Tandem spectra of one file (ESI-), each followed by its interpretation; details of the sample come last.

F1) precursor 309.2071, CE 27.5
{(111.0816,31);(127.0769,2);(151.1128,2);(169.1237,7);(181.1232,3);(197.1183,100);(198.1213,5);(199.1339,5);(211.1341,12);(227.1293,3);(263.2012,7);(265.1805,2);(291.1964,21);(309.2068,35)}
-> Ion formula C18H29O4-; adduct and structure open.
Fragment ions: 309.2068: C18H29O4- (precursor) | 291.1964: C18H27O3- (loss of H2O) | 263.2012: C17H27O2- (loss of CH2O2) | 211.1341: C12H19O3- (loss of C6H10O) | 199.1339: C11H19O3- (loss of C7H10O) | 197.1183: C11H17O3- (loss of C7H12O) | 169.1237: C10H17O2- (loss of C8H12O2) | 111.0816: C7H11O- (loss of C11H18O3)

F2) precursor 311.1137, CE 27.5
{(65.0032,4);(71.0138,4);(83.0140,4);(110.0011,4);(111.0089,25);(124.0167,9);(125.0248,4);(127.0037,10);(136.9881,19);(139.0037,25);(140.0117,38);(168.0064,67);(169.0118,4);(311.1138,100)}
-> C15H19O7-; most likely C15H20O7 as [M-H]-. No structure assigned. Class: Benzene and substituted derivatives.
Possible structures for C15H20O7 [M-H]- (probability): 2-(2,2-dimethylbutanoyloxy)ethyl 3,4,5-trihydroxybenzoate, CCC(C)(C)C(=O)OCCOC(=O)c1cc(O)c(O)c(O)c1 (17%) | O=C(O)CCCCCCCOC(=O)c1cc(O)c(O)c(O)c1 (in silico) (5%) | other (78%)
Fragment ions: 311.1138: C15H19O7- (precursor) | 168.0064: C7H4O5-• | 140.0117: C6H4O4-• | 127.0037: C5H3O4- (loss of C10H16O3) | 125.0248: C6H5O3- (loss of C9H14O4) | 124.0167: C6H4O3-• | 111.0089: C5H3O3- | 83.0140: C4H3O2- | 71.0138: C3H3O2- | 65.0032: C4HO-

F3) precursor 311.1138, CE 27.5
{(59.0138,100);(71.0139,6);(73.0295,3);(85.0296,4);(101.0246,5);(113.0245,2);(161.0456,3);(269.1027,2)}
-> C15H19O7-; most likely C15H20O7 as [M-H]-. No structure assigned.
Possible structures for C15H20O7 [M-H]- (probability): CC(=O)OCC1OC(OCc2ccccc2)C(O)C(O)C1O (20%) | other (80%)
Fragment ions: 101.0246: C4H5O3- | 71.0139: C3H3O2- | 59.0138: C2H3O2-

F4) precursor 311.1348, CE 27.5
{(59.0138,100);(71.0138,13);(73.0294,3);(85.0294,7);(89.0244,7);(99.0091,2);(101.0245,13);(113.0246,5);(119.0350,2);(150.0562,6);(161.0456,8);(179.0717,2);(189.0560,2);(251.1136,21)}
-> Ion formula C12H23O9-; adduct and structure open.
Fragment ions: 251.1136: C10H19O7- (loss of C2H4O2) | 161.0456: C6H9O5- (loss of C6H14O4) | 113.0246: C5H5O3- (loss of C7H18O6) | 101.0245: C4H5O3- | 89.0244: C3H5O3- | 85.0294: C4H5O2- | 71.0138: C3H3O2- | 59.0138: C2H3O2-

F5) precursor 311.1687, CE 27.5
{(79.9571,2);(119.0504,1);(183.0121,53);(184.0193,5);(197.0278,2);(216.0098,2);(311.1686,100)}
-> C17H27O3S-; most likely C17H28O3S as [M-H]-. No structure assigned. Class: Benzene and substituted derivatives.
Possible structures for C17H28O3S [M-H]- (probability): 4-undecan-3-ylbenzenesulfonic acid, CCCCCCCCC(CC)c1ccc(S(=O)(=O)O)cc1 (13%) | 4-undecan-6-ylbenzenesulfonic acid, CCCCCC(CCCCC)c1ccc(S(=O)(=O)O)cc1 (11%) | C11-LAS, CCCCCCC(CCCC)c1ccc(S(=O)(=O)O)cc1 (7%) | 4-undecan-2-ylbenzenesulfonic acid, CCCCCCCCCC(C)c1ccc(S(=O)(=O)O)cc1 (7%) | other (62%)
Fragment ions: 311.1686: C17H27O3S- (precursor) | 197.0278: C9H9O3S- (loss of C8H18) | 184.0193: C8H8O3S-• | 183.0121: C8H7O3S- (loss of C9H20)

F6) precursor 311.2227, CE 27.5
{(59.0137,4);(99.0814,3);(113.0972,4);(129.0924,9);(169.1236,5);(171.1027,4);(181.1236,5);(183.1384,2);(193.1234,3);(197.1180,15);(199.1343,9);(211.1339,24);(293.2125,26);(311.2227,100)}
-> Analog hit: FA 18:2;O | [M-H]- | delta +15.9949 | +O. Ion C18H31O4-, neutral C18H32O4. The link is tentative.
Fragment ions: 311.2227: C18H31O4- (precursor) | 293.2125: C18H29O3- (loss of H2O) | 211.1339: C12H19O3- (loss of C6H12O) | 199.1343: C11H19O3- (loss of C7H12O) | 197.1180: C11H17O3- (loss of C7H14O) | 193.1234: C12H17O2- (loss of C6H14O2) | 183.1384: C11H19O2- (loss of C7H12O2) | 181.1236: C11H17O2- (loss of C7H14O2) | 171.1027: C9H15O3- (loss of C9H16O) | 169.1236: C10H17O2- (loss of C8H14O2) | 129.0924: C7H13O2- (loss of C11H18O2) | 113.0972: C7H13O- (loss of C11H18O3)

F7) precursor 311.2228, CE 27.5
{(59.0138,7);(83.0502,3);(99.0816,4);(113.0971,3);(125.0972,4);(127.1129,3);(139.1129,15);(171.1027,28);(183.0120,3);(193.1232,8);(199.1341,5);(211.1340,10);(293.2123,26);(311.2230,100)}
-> Ion formula C18H31O4-; adduct and structure open. Class: Fatty Acyls.
Fragment ions: 311.2230: C18H31O4- (precursor) | 293.2123: C18H29O3- (loss of H2O) | 211.1340: C12H19O3- (loss of C6H12O) | 199.1341: C11H19O3- (loss of C7H12O) | 193.1232: C12H17O2- (loss of C6H14O2) | 171.1027: C9H15O3- (loss of C9H16O) | 139.1129: C9H15O- (loss of C9H16O3) | 127.1129: C8H15O- (loss of C10H16O3) | 125.0972: C8H13O- (loss of C10H18O3) | 113.0971: C7H13O- (loss of C11H18O3) | 99.0816: C6H11O- | 83.0502: C5H7O- | 59.0138: C2H3O2-

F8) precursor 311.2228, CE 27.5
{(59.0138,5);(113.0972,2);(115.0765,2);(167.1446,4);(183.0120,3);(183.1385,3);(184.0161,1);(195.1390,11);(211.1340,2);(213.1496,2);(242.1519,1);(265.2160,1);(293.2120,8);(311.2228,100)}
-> Ion formula C18H31O4-; adduct and structure open. Class: Fatty Acyls.
Fragment ions: 311.2228: C18H31O4- (precursor) | 293.2120: C18H29O3- (loss of H2O) | 213.1496: C12H21O3- (loss of C6H10O) | 211.1340: C12H19O3- (loss of C6H12O) | 195.1390: C12H19O2- (loss of C6H12O2) | 183.1385: C11H19O2- (loss of C7H12O2) | 167.1446: C11H19O- (loss of C7H12O3) | 115.0765: C6H11O2- (loss of C12H20O2) | 113.0972: C7H13O- (loss of C11H18O3) | 59.0138: C2H3O2-

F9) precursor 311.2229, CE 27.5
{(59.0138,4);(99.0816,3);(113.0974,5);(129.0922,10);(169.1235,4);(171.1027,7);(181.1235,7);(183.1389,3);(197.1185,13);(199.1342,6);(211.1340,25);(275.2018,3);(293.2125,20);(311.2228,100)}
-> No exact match. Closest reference: FA 18:2;O ([M-H]- 295.2279), shifted by +15.9949 (+O). Formula C18H32O4, [M-H]-. The formula is firmer than the structure.
Fragment ions: 311.2228: C18H31O4- (precursor) | 293.2125: C18H29O3- (loss of H2O) | 275.2018: C18H27O2- (loss of 2 H2O) | 211.1340: C12H19O3- (loss of C6H12O) | 199.1342: C11H19O3- (loss of C7H12O) | 197.1185: C11H17O3- (loss of C7H14O) | 183.1389: C11H19O2- (loss of C7H12O2) | 181.1235: C11H17O2- (loss of C7H14O2) | 171.1027: C9H15O3- (loss of C9H16O) | 169.1235: C10H17O2- (loss of C8H14O2) | 129.0922: C7H13O2- (loss of C11H18O2) | 113.0974: C7H13O- (loss of C11H18O3)

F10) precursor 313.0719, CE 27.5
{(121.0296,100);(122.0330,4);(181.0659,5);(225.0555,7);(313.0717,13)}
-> C17H13O6-; most likely C17H14O6 as [M-H]-. No structure assigned.
Fragment ions: 313.0717: C17H13O6- (precursor) | 225.0555: C14H9O3- (loss of C3H4O3) | 181.0659: C13H9O- (loss of C4H4O5) | 121.0296: C7H5O2- (loss of C10H8O4)

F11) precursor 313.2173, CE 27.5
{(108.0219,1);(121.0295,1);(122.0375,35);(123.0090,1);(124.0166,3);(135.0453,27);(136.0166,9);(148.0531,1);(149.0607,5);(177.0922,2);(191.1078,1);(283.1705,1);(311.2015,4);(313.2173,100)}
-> C21H29O2-; most likely C21H30O2 as [M-H]-. No structure assigned. Class: Phenols.
Possible structures for C21H30O2 [M-H]- (probability): 3-[(8E,11E)-pentadeca-8,11,14-trienyl]benzene-1,2-diol, C=CCC=CCC=CCCCCCCCc1cccc(O)c1O (23%) | 4-pentadeca-8,11,14-trienylbenzene-1,2-diol, C=CCC=CCC=CCCCCCCCc1ccc(O)c(O)c1 (9%) | other (68%)
Fragment ions: 313.2173: C21H29O2- (precursor) | 177.0922: C11H13O2- (loss of C10H16) | 149.0607: C9H9O2- (loss of C12H20) | 135.0453: C8H7O2- (loss of C13H22) | 122.0375: C7H6O2-•

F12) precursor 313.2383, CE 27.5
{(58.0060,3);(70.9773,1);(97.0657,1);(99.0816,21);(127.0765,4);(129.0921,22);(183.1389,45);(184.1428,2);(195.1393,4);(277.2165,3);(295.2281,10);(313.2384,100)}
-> Lipid FA 18:1;O2 (C18H34O4, [M-H]-), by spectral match.
Fragment ions: 313.2384: C18H33O4- (precursor) | 295.2281: C18H31O3- (loss of H2O) | 195.1393: C12H19O2- (loss of C6H14O2) | 183.1389: C11H19O2- (loss of C7H14O2) | 129.0921: C7H13O2- (loss of C11H20O2) | 127.0765: C7H11O2- (loss of C11H22O2) | 99.0816: C6H11O-

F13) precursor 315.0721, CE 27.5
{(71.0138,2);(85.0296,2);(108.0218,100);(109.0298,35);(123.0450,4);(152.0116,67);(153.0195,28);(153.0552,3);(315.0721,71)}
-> C13H15O9-; most likely C13H16O9 as [M-H]-. No structure assigned. Class: Organooxygen compounds.
Possible structures for C13H16O9 [M-H]- (probability): gentisic acid 5-O-beta-glucoside, O=C(O)c1cc(OC2OC(CO)C(O)C(O)C2O)ccc1O (15%) | Protocatechuic acid 4-O-beta-glucoside, O=C(O)c1ccc(OC2OC(CO)C(O)C(O)C2O)c(O)c1 (4%) | 2,3-dihydroxybenzoic acid 3-O-glucoside, O=C(O)c1cccc(OC2OC(CO)C(O)C(O)C2O)c1O (3%) | 2,5-dihydroxybenzoic acid 2-O-glucoside, O=C(O)c1cc(O)ccc1OC1OC(CO)C(O)C(O)C1O (3%) | other (75%)
Fragment ions: 315.0721: C13H15O9- (precursor) | 153.0195: C7H5O4- (loss of C6H10O5) | 152.0116: C7H4O4-• | 109.0298: C6H5O2- | 108.0218: C6H4O2-•

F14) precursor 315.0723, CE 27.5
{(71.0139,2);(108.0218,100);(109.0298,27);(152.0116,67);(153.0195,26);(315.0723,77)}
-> C13H15O9-; most likely C13H16O9 as [M-H]-. No structure assigned. Class: Organooxygen compounds.
Possible structures for C13H16O9 [M-H]- (probability): gentisic acid 5-O-beta-glucoside, O=C(O)c1cc(OC2OC(CO)C(O)C(O)C2O)ccc1O (15%) | Protocatechuic acid 4-O-beta-glucoside, O=C(O)c1ccc(OC2OC(CO)C(O)C(O)C2O)c(O)c1 (4%) | 2,3-dihydroxybenzoic acid 3-O-glucoside, O=C(O)c1cccc(OC2OC(CO)C(O)C(O)C2O)c1O (3%) | 2,5-dihydroxybenzoic acid 2-O-glucoside, O=C(O)c1cc(O)ccc1OC1OC(CO)C(O)C(O)C1O (3%) | other (75%)
Fragment ions: 315.0723: C13H15O9- (precursor) | 153.0195: C7H5O4- (loss of C6H10O5) | 152.0116: C7H4O4-• | 109.0298: C6H5O2- | 108.0218: C6H4O2-•

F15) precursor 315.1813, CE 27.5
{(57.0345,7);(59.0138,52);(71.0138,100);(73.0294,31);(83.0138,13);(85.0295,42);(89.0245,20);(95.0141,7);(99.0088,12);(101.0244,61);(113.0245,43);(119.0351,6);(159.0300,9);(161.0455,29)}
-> C16H27O6-; most likely C16H28O6 as [M-H]-. No structure assigned. Class: Prenol lipids.
Possible structures for C16H28O6 [M-H]- (probability): CC1=CCC(C(C)(C)OC2OC(CO)C(O)C(O)C2O)CC1 (5%) | CC1(C)C2CCC1(C)C(OC1OC(CO)C(O)C(O)C1O)C2 (4%) | Perilloside C, C=C(C)C1CCC(COC2OC(CO)C(O)C(O)C2O)CC1 (4%) | Geranyl beta-D-glucopyranoside, CC(C)=CCCC(C)=CCOC1OC(CO)C(O)C(O)C1O (4%) | other (83%)
Fragment ions: 161.0455: C6H9O5- (loss of C10H18O) | 159.0300: C6H7O5- (loss of C10H20O) | 119.0351: C4H7O4- (loss of C12H20O2) | 113.0245: C5H5O3- | 101.0244: C4H5O3- | 99.0088: C4H3O3- | 95.0141: C5H3O2- | 89.0245: C3H5O3- | 85.0295: C4H5O2- | 83.0138: C4H3O2- | 73.0294: C3H5O2- | 71.0138: C3H3O2- | 59.0138: C2H3O2- | 57.0345: C3H5O-

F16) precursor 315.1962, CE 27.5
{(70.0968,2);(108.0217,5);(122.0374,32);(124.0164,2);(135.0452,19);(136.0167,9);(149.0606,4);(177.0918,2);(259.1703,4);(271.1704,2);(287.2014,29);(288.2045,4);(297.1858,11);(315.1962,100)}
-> C20H27O3-; most likely C20H28O3 as [M-H]-. No structure assigned.
Fragment ions: 315.1962: C20H27O3- (precursor) | 297.1858: C20H25O2- (loss of H2O) | 287.2014: C19H27O2- (loss of CO) | 271.1704: C18H23O2- (loss of C2H4O) | 259.1703: C17H23O2- (loss of C3H4O) | 177.0918: C11H13O2- (loss of C9H14O) | 149.0606: C9H9O2- (loss of C11H18O) | 136.0167: C7H4O3-• | 135.0452: C8H7O2- (loss of C12H20O) | 122.0374: C7H6O2-• | 108.0217: C6H4O2-•

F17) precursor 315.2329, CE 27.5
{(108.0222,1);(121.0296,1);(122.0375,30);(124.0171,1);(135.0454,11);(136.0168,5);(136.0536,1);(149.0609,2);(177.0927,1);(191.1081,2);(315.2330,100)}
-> C21H31O2-; most likely C21H32O2 as [M-H]-. No structure assigned. Class: Phenols.
Possible structures for C21H32O2 [M-H]- (probability): urushiol III, CCCC=CCC=CCCCCCCCc1cccc(O)c1O (49%) | other (51%)
Fragment ions: 315.2330: C21H31O2- (precursor) | 191.1081: C12H15O2- (loss of C9H16) | 177.0927: C11H13O2- (loss of C10H18) | 149.0609: C9H9O2- (loss of C12H22) | 135.0454: C8H7O2- (loss of C13H24) | 122.0375: C7H6O2-•

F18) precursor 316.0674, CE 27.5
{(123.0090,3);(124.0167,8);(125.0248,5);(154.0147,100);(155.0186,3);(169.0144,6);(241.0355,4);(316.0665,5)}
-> C12H14NO9-; most likely C12H15NO9 as [M-H]-. No structure assigned. Class: Organooxygen compounds.
Possible structures for C12H15NO9 [M-H]- (probability): O=[N+]([O-])c1ccc(O)c(OC2OC(CO)C(O)C(O)C2O)c1 (in silico) (7%) | O=[N+]([O-])c1ccc(OC2OC(CO)C(O)C(O)C2O)c(O)c1 (in silico) (6%) | other (87%)
Fragment ions: 316.0665: C12H14NO9- (precursor) | 169.0144: C7H5O5- (loss of C5H9NO4) | 154.0147: C6H4NO4- (loss of C6H10O5) | 125.0248: C6H5O3- (loss of C6H9NO6)

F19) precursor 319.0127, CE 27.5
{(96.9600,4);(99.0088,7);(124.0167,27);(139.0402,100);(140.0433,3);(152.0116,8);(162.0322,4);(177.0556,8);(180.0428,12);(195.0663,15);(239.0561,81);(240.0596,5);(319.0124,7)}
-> Level 4: C11H12O9S | [M-H]-.
Fragment ions: 319.0124: C11H11O9S- (precursor) | 239.0561: C11H11O6- (loss of SO3) | 195.0663: C10H11O4- (loss of CO5S) | 180.0428: C9H8O4-• | 177.0556: C10H9O3- (loss of CH2O6S) | 139.0402: C7H7O3- (loss of C4H4O6S) | 124.0167: C6H4O3-• | 99.0088: C4H3O3-

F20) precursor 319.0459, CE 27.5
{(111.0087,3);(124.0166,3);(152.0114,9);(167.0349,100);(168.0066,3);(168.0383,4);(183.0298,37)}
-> Ion formula C15H11O8-; adduct and structure open. Class: Depsides and depsidones.
Fragment ions: 183.0298: C8H7O5- (loss of C7H4O3) | 167.0349: C8H7O4- (loss of C7H4O4)

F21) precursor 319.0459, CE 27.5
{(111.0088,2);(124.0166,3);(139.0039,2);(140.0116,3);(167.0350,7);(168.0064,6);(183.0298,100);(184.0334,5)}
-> Ion formula C15H11O8-; adduct and structure open. Class: Depsides and depsidones.
Fragment ions: 183.0298: C8H7O5- (loss of C7H4O3) | 167.0350: C8H7O4- (loss of C7H4O4)

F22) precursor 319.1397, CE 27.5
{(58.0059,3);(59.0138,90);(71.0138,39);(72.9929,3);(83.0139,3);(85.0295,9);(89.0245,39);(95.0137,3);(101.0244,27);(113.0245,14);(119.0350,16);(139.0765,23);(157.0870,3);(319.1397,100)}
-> Ion formula C14H23O8-; adduct and structure open.
Fragment ions: 319.1397: C14H23O8- (precursor) | 139.0765: C8H11O2- (loss of C6H12O6) | 119.0350: C4H7O4- | 113.0245: C5H5O3- | 101.0244: C4H5O3- | 89.0245: C3H5O3- | 85.0295: C4H5O2- | 71.0138: C3H3O2- | 59.0138: C2H3O2-

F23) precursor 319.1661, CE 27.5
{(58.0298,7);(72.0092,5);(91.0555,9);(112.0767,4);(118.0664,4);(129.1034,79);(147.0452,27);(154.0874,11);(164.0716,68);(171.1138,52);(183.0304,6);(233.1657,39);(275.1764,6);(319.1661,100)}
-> Ion formula C17H23N2O4-; adduct and structure open. Class: Carboxylic acids and derivatives.
Fragment ions: 319.1661: C17H23N2O4- (precursor) | 275.1764: C16H23N2O2- (loss of CO2) | 233.1657: C14H21N2O- (loss of C3H2O3) | 171.1138: C8H15N2O2- (loss of C9H8O2) | 164.0716: C9H10NO2- (loss of C8H13NO2) | 154.0874: C8H12NO2- (loss of C9H11NO2) | 147.0452: C9H7O2- (loss of C8H16N2O2) | 129.1034: C6H13N2O- (loss of C11H10O3) | 118.0664: C8H8N- | 112.0767: C6H10NO- | 91.0555: C7H7- | 72.0092: C2H2NO2- | 58.0298: C2H4NO-

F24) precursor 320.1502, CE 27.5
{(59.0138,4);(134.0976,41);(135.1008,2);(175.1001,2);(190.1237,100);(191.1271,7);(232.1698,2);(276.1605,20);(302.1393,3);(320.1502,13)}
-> C17H22NO5-; most likely C17H23NO5 as [M-H]-. No structure assigned. Class: Carboxylic acids and derivatives.
Fragment ions: 320.1502: C17H22NO5- (precursor) | 276.1605: C16H22NO3- (loss of CO2) | 190.1237: C12H16NO- (loss of C5H6O4) | 134.0976: C9H12N- (loss of C8H10O5)

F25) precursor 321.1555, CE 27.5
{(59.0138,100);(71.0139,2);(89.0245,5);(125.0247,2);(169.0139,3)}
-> C14H25O8-; most likely C14H26O8 as [M-H]-. No structure assigned.
Fragment ions: 89.0245: C3H5O3- | 59.0138: C2H3O2-

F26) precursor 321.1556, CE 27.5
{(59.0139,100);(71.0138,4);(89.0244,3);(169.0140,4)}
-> C14H25O8-; most likely C14H26O8 as [M-H]-. No structure assigned.
Fragment ions: 59.0139: C2H3O2-

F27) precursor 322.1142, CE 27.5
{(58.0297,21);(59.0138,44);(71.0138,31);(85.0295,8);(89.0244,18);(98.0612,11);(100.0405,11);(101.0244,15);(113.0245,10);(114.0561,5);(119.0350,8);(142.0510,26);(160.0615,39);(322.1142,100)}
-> C12H20NO9-; most likely C12H21NO9 as [M-H]-. No structure assigned.
Fragment ions: 322.1142: C12H20NO9- (precursor) | 160.0615: C6H10NO4- (loss of C6H10O5) | 142.0510: C6H8NO3- (loss of C6H12O6) | 119.0350: C4H7O4- | 114.0561: C5H8NO2- | 113.0245: C5H5O3- | 101.0244: C4H5O3- | 100.0405: C4H6NO2- | 98.0612: C5H8NO- | 89.0244: C3H5O3- | 85.0295: C4H5O2- | 71.0138: C3H3O2- | 59.0138: C2H3O2- | 58.0297: C2H4NO-

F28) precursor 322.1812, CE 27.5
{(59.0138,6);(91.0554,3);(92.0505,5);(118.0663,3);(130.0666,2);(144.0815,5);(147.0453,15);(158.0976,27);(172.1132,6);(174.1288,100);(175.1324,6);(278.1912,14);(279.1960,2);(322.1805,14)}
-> C21H24NO2-; most likely C21H25NO2 as [M-H]-. No structure assigned.
Fragment ions: 322.1805: C21H24NO2- (precursor) | 278.1912: C20H24N- (loss of CO2) | 174.1288: C12H16N- (loss of C9H8O2) | 172.1132: C12H14N- (loss of C9H10O2) | 158.0976: C11H12N- (loss of C10H12O2) | 147.0453: C9H7O2- (loss of C12H17N) | 144.0815: C10H10N- (loss of C11H14O2) | 92.0505: C6H6N- | 59.0138: C2H3O2-

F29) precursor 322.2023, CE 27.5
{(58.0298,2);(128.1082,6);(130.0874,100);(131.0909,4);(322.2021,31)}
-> C18H28NO4-; most likely C18H29NO4 as [M-H]-. No structure assigned. Class: Carboxylic acids and derivatives.
Possible structures for C18H29NO4 [M-H]- (probability): JA-L-Ile, CCC=CCC1C(=O)CCC1CC(=O)NC(C(=O)O)C(C)CC (30%) | CCC=CCC1C(=O)CCC1CC(=O)NC(CC(C)C)C(=O)O (13%) | other (57%)
Fragment ions: 322.2021: C18H28NO4- (precursor) | 130.0874: C6H12NO2- (loss of C12H16O2) | 128.1082: C7H14NO- (loss of C11H14O3)

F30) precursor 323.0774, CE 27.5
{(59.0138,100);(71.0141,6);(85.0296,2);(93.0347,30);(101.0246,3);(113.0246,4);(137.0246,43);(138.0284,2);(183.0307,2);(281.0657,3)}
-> C15H15O8-; most likely C15H16O8 as [M-H]-. No structure assigned.
Fragment ions: 137.0246: C7H5O3- (loss of C8H10O5) | 113.0246: C5H5O3- | 93.0347: C6H5O- | 71.0141: C3H3O2- | 59.0138: C2H3O2-

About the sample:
Study organism: Toxicodendron succedaneum
Mass spectrometer: Q Exactive
Data set: Reference metabolome of Toxicodendron succedaneum, several tissues, redundant spectra removed
